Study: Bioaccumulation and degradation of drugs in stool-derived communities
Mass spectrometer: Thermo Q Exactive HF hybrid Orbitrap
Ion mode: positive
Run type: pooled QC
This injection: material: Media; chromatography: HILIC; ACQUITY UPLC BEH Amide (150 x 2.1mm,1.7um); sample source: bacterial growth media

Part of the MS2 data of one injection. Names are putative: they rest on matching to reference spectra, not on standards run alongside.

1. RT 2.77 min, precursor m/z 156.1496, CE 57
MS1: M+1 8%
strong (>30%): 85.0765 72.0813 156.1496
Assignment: Likely formula C8H17N3 ([M+H]+, ion C8H18N3+).
Peak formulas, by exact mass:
72.0813 C4H10N+ (C4H8N2 lost)
85.0765 C4H9N2+ (C4H9N lost)
156.1496 precursor

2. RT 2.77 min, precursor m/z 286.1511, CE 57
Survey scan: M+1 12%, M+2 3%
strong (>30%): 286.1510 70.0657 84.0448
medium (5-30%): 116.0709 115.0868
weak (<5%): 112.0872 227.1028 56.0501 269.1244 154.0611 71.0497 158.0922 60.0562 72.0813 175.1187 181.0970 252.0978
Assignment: Likely formula C11H19N5O4 ([M+H]+, ion C11H20N5O4+).
Peak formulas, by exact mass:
56.0501 C3H6N+
70.0657 C4H8N+
71.0497 C4H7O+
72.0813 C4H10N+
84.0448 C4H6NO+
112.0872 C5H10N3+
115.0868 C5H11N2O+
116.0709 C5H10NO2+
154.0611 C6H8N3O2+
158.0922 C6H12N3O2+
175.1187 C6H15N4O2+
181.0970 C9H13N2O2+
227.1028 C10H15N2O4+ (CH5N3 lost)
269.1244 C11H17N4O4+ (NH3 lost)
286.1510 precursor
Possible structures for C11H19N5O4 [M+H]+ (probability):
NC(N)=NCCCC(NC(=O)C1CCC(=O)N1)C(=O)O, p=17%
other, p=83%

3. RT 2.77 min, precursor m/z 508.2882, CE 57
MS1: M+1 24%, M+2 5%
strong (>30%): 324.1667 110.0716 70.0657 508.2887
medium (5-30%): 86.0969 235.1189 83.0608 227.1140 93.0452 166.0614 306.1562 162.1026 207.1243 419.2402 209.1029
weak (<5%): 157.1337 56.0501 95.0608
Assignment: Likely formula C23H37N7O6 ([M+H]+, ion C23H38N7O6+). Class: Polypeptides.
Peak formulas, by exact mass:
56.0501 C3H6N+
70.0657 C4H8N+
83.0608 C4H7N2+
86.0969 C5H12N+
93.0452 C5H5N2+
95.0608 C5H7N2+
110.0716 C5H8N3+
157.1337 C8H17N2O+
162.1026 C9H12N3+
166.0614 C7H8N3O2+
207.1243 C10H15N4O+
227.1140 C9H15N4O3+
306.1562 C14H20N5O3+
324.1667 C14H22N5O4+
419.2402 C20H31N6O4+ (C3H7NO2 lost)
508.2887 precursor
Possible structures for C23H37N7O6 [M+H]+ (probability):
CC(C)CC(NC(=O)C(C)N)C(=O)N1CCCC1C(=O)NC(Cc1c[nH]cn1)C(=O)NC(C)C(=O)O, p=28%
CCC(C)C(NC(=O)C(C)N)C(=O)N1CCCC1C(=O)NC(Cc1cnc[nH]1)C(=O)NC(C)C(=O)O (in silico), p=8%
other, p=64%

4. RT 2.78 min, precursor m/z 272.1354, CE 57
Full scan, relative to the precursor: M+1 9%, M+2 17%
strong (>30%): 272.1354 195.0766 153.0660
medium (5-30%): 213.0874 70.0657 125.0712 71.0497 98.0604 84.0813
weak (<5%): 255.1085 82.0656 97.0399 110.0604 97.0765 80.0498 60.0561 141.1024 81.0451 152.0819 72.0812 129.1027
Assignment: Likely formula C10H17N5O4 ([M+H]+, ion C10H18N5O4+).
Peak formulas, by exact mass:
70.0657 C4H8N+
71.0497 C4H7O+
72.0812 C4H10N+
80.0498 C5H6N+
81.0451 C4H5N2+
82.0656 C5H8N+
84.0813 C5H10N+
97.0399 C4H5N2O+
97.0765 C5H9N2+
98.0604 C5H8NO+
110.0604 C6H8NO+
125.0712 C6H9N2O+
129.1027 C6H13N2O+
141.1024 C7H13N2O+
152.0819 C7H10N3O+
153.0660 C7H9N2O2+
195.0766 C9H11N2O3+ (CH7N3O lost)
213.0874 C9H13N2O4+ (CH5N3 lost)
255.1085 C10H15N4O4+ (NH3 lost)
272.1354 precursor
Possible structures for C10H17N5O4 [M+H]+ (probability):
cyclo(L-arginyl-aspartyl), N=C(N)NCCCC1NC(=O)C(CC(=O)O)NC1=O, p=39%
other, p=61%

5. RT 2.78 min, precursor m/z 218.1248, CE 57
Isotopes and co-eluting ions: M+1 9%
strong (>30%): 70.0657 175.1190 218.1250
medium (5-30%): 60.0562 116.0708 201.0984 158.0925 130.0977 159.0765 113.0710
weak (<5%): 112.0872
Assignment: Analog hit: Valylarginine | CC(C)C(N)C(=O)NC(CCCN=C(N)N)C(=O)O | [M+H]+ | delta -56.0626 | -C4H8. Ion C7H16N5O3+, neutral C7H15N5O3. Treat the relationship as a lead only.
Peak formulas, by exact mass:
70.0657 C4H8N+
112.0872 C5H10N3+
113.0710 C5H9N2O+
116.0708 C5H10NO2+
130.0977 C5H12N3O+ (C2H4N2O2 lost)
158.0925 C6H12N3O2+ (CH4N2O lost)
159.0765 C6H11N2O3+ (CH5N3 lost)
175.1190 C6H15N4O2+ (HNCO lost)
201.0984 C7H13N4O3+ (NH3 lost)
218.1250 precursor

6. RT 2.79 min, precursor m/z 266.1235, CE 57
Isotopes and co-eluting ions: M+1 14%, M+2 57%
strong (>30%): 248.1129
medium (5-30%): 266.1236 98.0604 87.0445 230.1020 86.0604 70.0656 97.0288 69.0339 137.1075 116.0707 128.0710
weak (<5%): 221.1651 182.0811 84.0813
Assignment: Composition C10H20NO7+; not identified further. Class: Carboxylic acids and derivatives.
Peak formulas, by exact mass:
69.0339 C4H5O+
70.0656 C4H8N+
84.0813 C5H10N+
86.0604 C4H8NO+
87.0445 C4H7O2+
97.0288 C5H5O2+
98.0604 C5H8NO+
116.0707 C5H10NO2+
128.0710 C6H10NO2+
182.0811 C9H12NO3+ (CH8O4 lost)
230.1020 C10H16NO5+ (2 H2O lost)
248.1129 C10H18NO6+ (H2O lost)
266.1236 precursor

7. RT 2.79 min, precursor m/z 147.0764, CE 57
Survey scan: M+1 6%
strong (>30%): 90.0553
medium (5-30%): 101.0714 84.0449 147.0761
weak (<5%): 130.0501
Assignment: Composition C5H11N2O3+; not identified further. Class: Carboxylic acids and derivatives.
Peak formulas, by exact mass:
84.0449 C4H6NO+ (CH5NO2 lost)
90.0553 C3H8NO2+ (C2H3NO lost)
101.0714 C4H9N2O+ (CH2O2 lost)
130.0501 C5H8NO3+ (NH3 lost)
147.0761 precursor

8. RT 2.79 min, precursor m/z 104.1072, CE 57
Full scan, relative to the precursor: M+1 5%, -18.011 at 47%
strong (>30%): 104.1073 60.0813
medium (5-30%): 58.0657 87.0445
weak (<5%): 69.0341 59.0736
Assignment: Composition C5H14NO+; not identified further. Possibly formed in the source.
Peak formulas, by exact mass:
58.0657 C3H8N+ (C2H6O lost)
60.0813 C3H10N+ (C2H4O lost)
104.1073 precursor

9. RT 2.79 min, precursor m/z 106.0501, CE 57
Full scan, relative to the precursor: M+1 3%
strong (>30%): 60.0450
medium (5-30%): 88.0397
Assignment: [M+H]+ of C3H7NO3: SERINE, NC(CO)C(=O)O.
Peak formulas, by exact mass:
60.0450 C2H6NO+ (CH2O2 lost)
88.0397 C3H6NO2+ (H2O lost)
Possible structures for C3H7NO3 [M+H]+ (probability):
SERINE, NC(CO)C(=O)O, p=92%
other, p=8%

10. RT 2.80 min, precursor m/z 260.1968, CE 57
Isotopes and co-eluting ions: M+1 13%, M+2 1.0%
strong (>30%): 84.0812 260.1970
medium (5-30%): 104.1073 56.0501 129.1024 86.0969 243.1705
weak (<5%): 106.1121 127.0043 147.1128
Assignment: Formula C12H25N3O3, ion [M+H]+. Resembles H-Lys-Leu-OH (CC(C)CC(NC(=O)C(N)CCCCN)C(=O)O) but not peak for peak; possibly an isomer.
Peak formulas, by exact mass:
56.0501 C3H6N+
84.0812 C5H10N+
86.0969 C5H12N+
129.1024 C6H13N2O+
147.1128 C6H15N2O2+
243.1705 C12H23N2O3+ (NH3 lost)
260.1970 precursor

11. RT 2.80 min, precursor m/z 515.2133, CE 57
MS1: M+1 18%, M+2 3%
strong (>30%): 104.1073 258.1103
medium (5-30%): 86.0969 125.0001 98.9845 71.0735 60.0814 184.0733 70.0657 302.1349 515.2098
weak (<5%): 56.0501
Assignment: Composition C16H41N2O12P2+; not identified further. Class: Glycerophospholipids.
Peak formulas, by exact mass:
56.0501 C3H6N+
60.0814 C3H10N+
70.0657 C4H8N+
86.0969 C5H12N+
98.9845 H4O4P+
104.1073 C5H14NO+
125.0001 C2H6O4P+
184.0733 C5H15NO4P+
258.1103 C8H21NO6P+
515.2098 precursor

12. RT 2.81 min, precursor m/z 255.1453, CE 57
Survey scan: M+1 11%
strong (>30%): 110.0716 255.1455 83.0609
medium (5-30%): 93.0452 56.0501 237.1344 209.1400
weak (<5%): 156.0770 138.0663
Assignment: [M+H]+ of C11H18N4O3. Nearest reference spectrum histidyl-dl-valine, CC(C)C(NC(=O)C(N)Cc1c[nH]cn1)C(=O)O; the fit is partial, so an isomer is as likely.
Peak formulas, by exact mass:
83.0609 C4H7N2+
93.0452 C5H5N2+
110.0716 C5H8N3+
138.0663 C6H8N3O+
156.0770 C6H10N3O2+ (C5H9NO lost)
209.1400 C10H17N4O+ (CH2O2 lost)
237.1344 C11H17N4O2+ (H2O lost)
255.1455 precursor

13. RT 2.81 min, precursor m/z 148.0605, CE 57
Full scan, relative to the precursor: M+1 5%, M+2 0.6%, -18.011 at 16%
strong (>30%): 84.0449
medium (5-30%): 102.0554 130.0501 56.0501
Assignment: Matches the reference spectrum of glutamic acid. Formula C5H9NO4, ion [M+H]+, structure NC(CCC(=O)O)C(=O)O.
Peak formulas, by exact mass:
56.0501 C3H6N+ (C2H4O4 lost)
84.0449 C4H6NO+ (CH2O2 + H2O lost)
102.0554 C4H8NO2+ (CH2O2 lost)
130.0501 C5H8NO3+ (H2O lost)

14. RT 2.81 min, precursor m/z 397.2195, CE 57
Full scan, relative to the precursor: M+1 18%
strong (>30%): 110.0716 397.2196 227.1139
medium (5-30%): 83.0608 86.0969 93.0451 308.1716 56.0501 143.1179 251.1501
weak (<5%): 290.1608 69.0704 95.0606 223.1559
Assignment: Likely formula C17H28N6O5 ([M+H]+, ion C17H29N6O5+).
Peak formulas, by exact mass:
56.0501 C3H6N+
69.0704 C5H9+
83.0608 C4H7N2+
86.0969 C5H12N+
93.0451 C5H5N2+
95.0606 C5H7N2+
110.0716 C5H8N3+
143.1179 C7H15N2O+
223.1559 C11H19N4O+
227.1139 C9H15N4O3+
251.1501 C12H19N4O2+
290.1608 C14H20N5O2+
308.1716 C14H22N5O3+ (C3H7NO2 lost)
397.2196 precursor
Possible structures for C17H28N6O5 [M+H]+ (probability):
CCC(C)C(NC(=O)CN)C(=O)NC(Cc1cnc[nH]1)C(=O)NC(C)C(=O)O (in silico), p=18%
other, p=82%

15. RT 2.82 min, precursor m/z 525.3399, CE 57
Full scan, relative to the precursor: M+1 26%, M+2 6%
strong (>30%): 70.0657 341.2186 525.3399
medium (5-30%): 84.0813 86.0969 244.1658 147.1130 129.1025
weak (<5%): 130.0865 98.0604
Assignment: Likely formula C25H44N6O6 ([M+H]+, ion C25H45N6O6+). Class: Polypeptides.
Peak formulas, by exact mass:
70.0657 C4H8N+
84.0813 C5H10N+
86.0969 C5H12N+
98.0604 C5H8NO+
129.1025 C6H13N2O+
130.0865 C6H12NO2+
147.1130 C6H15N2O2+
244.1658 C11H22N3O3+
341.2186 C16H29N4O4+
525.3399 precursor
Possible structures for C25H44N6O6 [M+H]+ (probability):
CCC(C)C(NC(=O)C(C)N)C(=O)N1CCCC1C(=O)N1CCCC1C(=O)NC(CCCCN)C(=O)O (in silico), p=15%
CC(C)CC(NC(=O)C(C)N)C(=O)N1CCCC1C(=O)N1CCCC1C(=O)NC(CCCCN)C(=O)O (in silico), p=9%
other, p=76%

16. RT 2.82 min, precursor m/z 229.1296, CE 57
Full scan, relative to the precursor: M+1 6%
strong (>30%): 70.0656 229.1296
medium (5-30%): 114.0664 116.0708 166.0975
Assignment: Level 3: C9H16N4O3 | [M+H]+ | N(delta)-(5-Methyl-4-oxo-2-imidazolin-2-yl)ornithine or isomer | CC1N=C(NCCCC(N)C(=O)O)NC1=O The spectrum does not separate it from Cc1[nH]c(NCCCC(N)C(=O)O)nc1O.
Peak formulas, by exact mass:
70.0656 C4H8N+
114.0664 C4H8N3O+
116.0708 C5H10NO2+
166.0975 C8H12N3O+ (CH5NO2 lost)
229.1296 precursor

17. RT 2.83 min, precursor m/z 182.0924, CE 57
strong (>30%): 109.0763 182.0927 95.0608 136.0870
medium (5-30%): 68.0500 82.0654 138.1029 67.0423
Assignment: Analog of histidine (NC(Cc1cnc[nH]1)C(=O)O); mass difference +26.0157, +C2H2. Formula C8H11N3O2, [M+H]+. The scaffold is a hypothesis.
Peak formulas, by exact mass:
68.0500 C4H6N+
82.0654 C5H8N+
95.0608 C5H7N2+ (C3H5NO2 lost)
109.0763 C6H9N2+ (C2H3NO2 lost)
136.0870 C7H10N3+ (CH2O2 lost)
182.0927 precursor

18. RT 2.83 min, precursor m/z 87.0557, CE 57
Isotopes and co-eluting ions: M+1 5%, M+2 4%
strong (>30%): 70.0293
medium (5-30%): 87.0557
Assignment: Composition C3H7N2O+; not identified further.
Peak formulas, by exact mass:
70.0293 C3H4NO+ (NH3 lost)
87.0557 precursor
Possible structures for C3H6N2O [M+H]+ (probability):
2-Imidazolidinone, O=C1NCCN1, p=31%
other, p=69%
